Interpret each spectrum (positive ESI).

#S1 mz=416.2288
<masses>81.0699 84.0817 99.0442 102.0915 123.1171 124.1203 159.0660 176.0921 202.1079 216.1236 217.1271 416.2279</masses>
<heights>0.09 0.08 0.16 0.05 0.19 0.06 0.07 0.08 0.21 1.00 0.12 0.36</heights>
<label>"C6H9+" "C5H10N+" "C5H7O2+" "C5H12NO+" "C9H15+" "" "C7H11O4+" "C7H14NO4+" "C9H16NO4+" "C10H18NO4+" "" "C20H34NO8+ precursor"</label>
Annotation: Likely formula C20H33NO8 ([M+H]+, ion C20H34NO8+). Retention time: 464 s.
Structure candidates for C20H33NO8 [M+H]+, most likely first: COC(=O)CCC(=O)OCCN1C(C)(C)CC(OC(=O)CCC(=O)O)CC1(C)C (in silico) 0.17; not listed 0.83

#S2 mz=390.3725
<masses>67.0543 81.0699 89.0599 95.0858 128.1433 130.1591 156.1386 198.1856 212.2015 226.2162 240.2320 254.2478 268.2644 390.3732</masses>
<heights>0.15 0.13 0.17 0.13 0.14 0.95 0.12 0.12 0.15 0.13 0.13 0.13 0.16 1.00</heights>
<label>"C5H7+" "C6H9+" "" "C7H11+" "C8H18N+" "C8H20N+" "C9H18NO+" "C12H24NO+" "C13H26NO+" "C14H28NO+" "C15H30NO+" "C16H32NO+" "C17H34NO+" "C26H48NO+ precursor"</label>
Annotation: Likely formula C26H47NO ([M+H]+, ion C26H48NO+). Class: Fatty Acyls. Retention time: 1281 s.
Structure candidates for C26H47NO [M+H]+, most likely first: N-octyloctadeca-9,12,15-trienamide, CCC=CCC=CCC=CCCCCCCCC(=O)NCCCCCCCC 0.44; CCC=CCC=CCC=CCCCCCCCC(=O)N(CCCC)CCCC (in silico) 0.03; not listed 0.53

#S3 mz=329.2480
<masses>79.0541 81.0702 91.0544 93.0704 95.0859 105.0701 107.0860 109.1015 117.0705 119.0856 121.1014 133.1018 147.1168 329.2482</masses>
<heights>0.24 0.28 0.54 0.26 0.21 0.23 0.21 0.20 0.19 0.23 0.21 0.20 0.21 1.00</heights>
<label>"C6H7+" "C6H9+" "C7H7+" "C7H9+" "C7H11+" "C8H9+" "C8H11+" "C8H13+" "C9H9+" "C9H11+" "C9H13+" "C10H13+" "C11H15+" "C22H33O2+ precursor"</label>
Annotation: Ion formula C22H33O2+; adduct and structure open. Retention time: 1095 s.

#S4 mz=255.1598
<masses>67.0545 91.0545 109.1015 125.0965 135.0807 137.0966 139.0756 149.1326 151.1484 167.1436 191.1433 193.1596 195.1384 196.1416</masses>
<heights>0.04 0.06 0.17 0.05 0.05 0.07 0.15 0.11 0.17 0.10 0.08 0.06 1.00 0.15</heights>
<label>"C5H7+" "C7H7+" "C8H13+" "C8H13O+" "C9H11O+" "C9H13O+" "C8H11O2+" "C11H17+" "C11H19+" "C11H19O+" "C13H19O+" "C13H21O+" "C12H19O2+" ""</label>
Annotation: Ion formula C14H23O4+; adduct and structure open. Retention time: 732 s.

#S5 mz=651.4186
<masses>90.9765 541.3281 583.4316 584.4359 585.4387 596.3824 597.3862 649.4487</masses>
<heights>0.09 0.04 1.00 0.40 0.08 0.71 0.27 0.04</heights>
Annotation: No annotation. Retention time: 1375 s.

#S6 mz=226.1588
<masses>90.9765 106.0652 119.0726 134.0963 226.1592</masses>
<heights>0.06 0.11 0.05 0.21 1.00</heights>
<label>"" "C7H8N+" "C8H9N+•" "C9H12N+" "C16H20N+ precursor"</label>
Annotation: Ion formula C16H20N+; adduct and structure open. Retention time: 1008 s.

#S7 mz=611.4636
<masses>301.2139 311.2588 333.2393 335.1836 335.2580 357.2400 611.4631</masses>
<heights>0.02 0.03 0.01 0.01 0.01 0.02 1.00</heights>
<label>"C18H30NaO2+" "C19H35O3+" "C19H34NaO3+" "" "" "C21H34NaO3+" "C37H64NaO5+ precursor"</label>
Annotation: Best ion formula, uncertain: C37H64NaO5+. Retention time: 1397 s.

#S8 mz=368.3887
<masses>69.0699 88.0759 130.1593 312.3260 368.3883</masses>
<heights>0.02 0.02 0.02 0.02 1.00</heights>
<label>"C5H9+" "C4H10NO+" "C8H20N+" "C20H42NO+" "C24H50NO+ precursor"</label>
Annotation: Likely formula C24H49NO ([M+H]+, ion C24H50NO+). Retention time: 1371 s.
Structure candidates for C24H49NO [M+H]+, most likely first: N-octylhexadecanamide, CCCCCCCCCCCCCCCC(=O)NCCCCCCCC 0.17; N,N-dibutylhexadecanamide, CCCCCCCCCCCCCCCC(=O)N(CCCC)CCCC 0.10; CCCCCCCCCCCCCCCC(=O)N(CC(C)C)CC(C)C (in silico) 0.03; not listed 0.70

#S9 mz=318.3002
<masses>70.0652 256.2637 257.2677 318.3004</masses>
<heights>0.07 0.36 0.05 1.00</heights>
<label>"C4H8N+" "C16H34NO+" "" "C18H40NO3+ precursor"</label>
Annotation: Ion formula C18H40NO3+; adduct and structure open. Retention time: 781 s.
Structure candidates for C18H39NO3 [M+H]+, most likely first: N,N-bis(3-hydroxypropyl)dodecan-1-amine oxide, CCCCCCCCCCCC[N+]([O-])(CCCO)CCCO 0.12; not listed 0.88

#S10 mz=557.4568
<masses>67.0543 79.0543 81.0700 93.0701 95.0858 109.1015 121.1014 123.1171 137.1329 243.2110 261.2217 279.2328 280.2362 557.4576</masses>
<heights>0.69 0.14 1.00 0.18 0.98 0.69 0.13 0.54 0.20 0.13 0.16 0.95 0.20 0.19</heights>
<label>"C5H7+" "C6H7+" "C6H9+" "C7H9+" "C7H11+" "C8H13+" "C9H13+" "C9H15+" "C10H17+" "C18H27+" "C18H29O+" "C18H31O2+" "" "C36H61O4+ precursor"</label>
Annotation: Ion formula C36H61O4+; adduct and structure open. Retention time: 1069 s.

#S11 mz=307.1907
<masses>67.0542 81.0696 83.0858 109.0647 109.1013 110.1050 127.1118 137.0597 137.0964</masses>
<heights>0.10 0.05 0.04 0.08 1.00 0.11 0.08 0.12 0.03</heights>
<label>"C5H7+" "C6H9+" "" "C7H9O+" "C8H13+" "" "C8H15O+" "C8H9O2+" ""</label>
Annotation: Ion formula C18H27O4+; adduct and structure open. Retention time: 648 s.

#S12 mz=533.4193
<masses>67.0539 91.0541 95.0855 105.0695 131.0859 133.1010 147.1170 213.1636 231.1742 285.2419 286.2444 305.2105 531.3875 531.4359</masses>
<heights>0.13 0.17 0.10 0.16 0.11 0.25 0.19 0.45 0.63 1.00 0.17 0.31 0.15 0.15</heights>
<label>"C5H7+" "C7H7+" "C7H11+" "C8H9+" "C10H11+" "C10H13+" "C11H15+" "C16H21+" "C16H23O+" "C17H33O3+" "" "C19H29O3+" "" ""</label>
Annotation: Ion formula C33H57O5+; adduct and structure open. Retention time: 1264 s.

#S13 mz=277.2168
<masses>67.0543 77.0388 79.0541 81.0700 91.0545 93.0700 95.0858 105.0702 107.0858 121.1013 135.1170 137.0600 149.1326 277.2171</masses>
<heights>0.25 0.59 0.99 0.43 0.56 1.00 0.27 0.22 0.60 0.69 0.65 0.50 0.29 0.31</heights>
<label>"C5H7+" "C6H5+" "C6H7+" "C6H9+" "C7H7+" "C7H9+" "C7H11+" "C8H9+" "C8H11+" "C9H13+" "C10H15+" "C8H9O2+" "C11H17+" "C18H29O2+ precursor"</label>
Annotation: Ion formula C18H29O2+; adduct and structure open. Retention time: 889 s.

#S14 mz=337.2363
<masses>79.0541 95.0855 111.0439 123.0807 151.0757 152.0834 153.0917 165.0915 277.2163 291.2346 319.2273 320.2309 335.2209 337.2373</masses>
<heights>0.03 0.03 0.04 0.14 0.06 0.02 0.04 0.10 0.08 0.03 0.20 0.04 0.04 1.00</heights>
<label>"C6H7+" "C7H11+" "C6H7O2+" "C8H11O+" "C9H11O2+" "C9H12O2+•" "C9H13O2+" "C10H13O2+" "C18H29O2+" "" "C20H31O3+" "" "" "C20H33O4+ precursor"</label>
Annotation: Likely formula C20H32O4 ([M+H]+, ion C20H33O4+). Retention time: 884 s.

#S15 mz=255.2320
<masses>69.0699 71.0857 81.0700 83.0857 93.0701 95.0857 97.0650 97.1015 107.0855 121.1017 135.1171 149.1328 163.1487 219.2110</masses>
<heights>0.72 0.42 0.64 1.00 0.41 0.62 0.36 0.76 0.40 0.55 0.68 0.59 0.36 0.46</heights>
<label>"C5H9+" "C5H11+" "C6H9+" "C6H11+" "C7H9+" "C7H11+" "C6H9O+" "C7H13+" "C8H11+" "C9H13+" "C10H15+" "" "" "C16H27+"</label>
Annotation: Ion formula C16H31O2+; adduct and structure open. Class: Fatty Acyls. Retention time: 1098 s.

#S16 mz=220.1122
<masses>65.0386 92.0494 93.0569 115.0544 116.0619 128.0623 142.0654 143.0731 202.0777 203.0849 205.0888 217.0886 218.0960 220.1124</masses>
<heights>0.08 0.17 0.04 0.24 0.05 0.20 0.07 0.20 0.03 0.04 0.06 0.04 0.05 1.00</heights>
<label>"C5H5+" "C6H6N+" "C6H7N+•" "C9H7+" "C9H8+•" "C10H8+•" "C10H8N+" "C10H9N+•" "C16H10+•" "C16H11+" "C15H11N+•" "" "" "C16H14N+ precursor"</label>
Annotation: Ion formula C16H14N+; adduct and structure open. Class: Naphthalenes. Retention time: 937 s.

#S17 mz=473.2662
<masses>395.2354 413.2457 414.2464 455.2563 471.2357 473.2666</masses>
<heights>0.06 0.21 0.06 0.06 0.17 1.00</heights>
<label>"" "C27H34NaO2+" "" "C29H36NaO3+" "" "C29H38NaO4+ precursor"</label>
Annotation: Likely formula C29H38O4 ([M+Na]+, ion C29H38NaO4+). Retention time: 1072 s.

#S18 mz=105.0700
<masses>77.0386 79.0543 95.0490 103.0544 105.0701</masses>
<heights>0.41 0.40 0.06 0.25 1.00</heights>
<label>"C6H5+" "C6H7+" "" "" "C8H9+ precursor"</label>
Annotation: Ion formula C8H9+; adduct and structure open. Retention time: 775 s.

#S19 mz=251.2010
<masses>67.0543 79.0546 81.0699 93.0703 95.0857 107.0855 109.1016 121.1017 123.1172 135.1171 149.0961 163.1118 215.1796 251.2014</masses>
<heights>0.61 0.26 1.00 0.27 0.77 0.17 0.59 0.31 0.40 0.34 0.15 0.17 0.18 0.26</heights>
<label>"C5H7+" "C6H7+" "C6H9+" "C7H9+" "C7H11+" "C8H11+" "C8H13+" "C9H13+" "C9H15+" "C10H15+" "C10H13O+" "C11H15O+" "C16H23+" "C16H27O2+ precursor"</label>
Annotation: Ion formula C16H27O2+; adduct and structure open. Retention time: 994 s.

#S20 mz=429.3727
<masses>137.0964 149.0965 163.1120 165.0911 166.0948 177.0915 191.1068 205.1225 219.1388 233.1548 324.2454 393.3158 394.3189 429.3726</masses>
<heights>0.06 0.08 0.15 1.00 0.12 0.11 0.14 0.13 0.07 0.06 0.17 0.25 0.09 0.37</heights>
<label>"C9H13O+" "C10H13O+" "C11H15O+" "C10H13O2+" "" "C11H13O2+" "C12H15O2+" "C13H17O2+" "C14H19O2+" "C15H21O2+" "" "" "" "C29H49O2+ precursor"</label>
Annotation: Ion formula C29H49O2+; adduct and structure open. Retention time: 1347 s.

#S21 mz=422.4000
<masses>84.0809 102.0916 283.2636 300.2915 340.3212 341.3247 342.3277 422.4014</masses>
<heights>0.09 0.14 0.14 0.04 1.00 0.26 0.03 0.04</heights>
<label>"C5H10N+" "C5H12NO+" "C18H35O2+" "C18H38NO2+" "C21H42NO2+" "" "" "C27H52NO2+ precursor"</label>
Annotation: Ion formula C27H52NO2+; adduct and structure open. Retention time: 1092 s.

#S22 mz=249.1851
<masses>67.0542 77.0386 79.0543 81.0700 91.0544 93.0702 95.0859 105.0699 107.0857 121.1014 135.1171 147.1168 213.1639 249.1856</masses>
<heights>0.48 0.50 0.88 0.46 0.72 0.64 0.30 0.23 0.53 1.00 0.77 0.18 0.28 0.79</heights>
<label>"C5H7+" "C6H5+" "C6H7+" "C6H9+" "C7H7+" "C7H9+" "C7H11+" "C8H9+" "C8H11+" "C9H13+" "C10H15+" "C11H15+" "C16H21+" "C16H25O2+ precursor"</label>
Annotation: Ion formula C16H25O2+; adduct and structure open. Retention time: 951 s.

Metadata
Organism: Pseudo-nitzschia multistriata
Mass spectrometer: Bruker Daltonics maXis series
Sample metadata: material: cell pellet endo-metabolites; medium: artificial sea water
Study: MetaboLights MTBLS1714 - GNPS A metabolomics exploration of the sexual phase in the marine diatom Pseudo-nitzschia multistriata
Keywords: GNPS Metabolomics MetaboLights
Accession: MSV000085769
